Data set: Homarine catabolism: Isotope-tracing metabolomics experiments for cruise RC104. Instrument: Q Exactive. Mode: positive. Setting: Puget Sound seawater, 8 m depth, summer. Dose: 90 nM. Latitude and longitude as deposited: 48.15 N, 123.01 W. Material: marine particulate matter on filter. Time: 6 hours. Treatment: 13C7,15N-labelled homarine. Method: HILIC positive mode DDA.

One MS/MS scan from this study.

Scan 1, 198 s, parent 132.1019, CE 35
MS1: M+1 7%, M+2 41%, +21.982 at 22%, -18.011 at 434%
132.1021/59 = C6H14NO2+ precursor
114.0917/33 = C6H12NO+ loss of H2O
88.0764/16 = C4H10NO+ loss of C2H4O
73.9210/16
60.0452/100 = C2H6NO+ loss of C4H8O
50.0195/11
What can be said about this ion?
Ion formula C6H14NO2+; adduct and structure open.
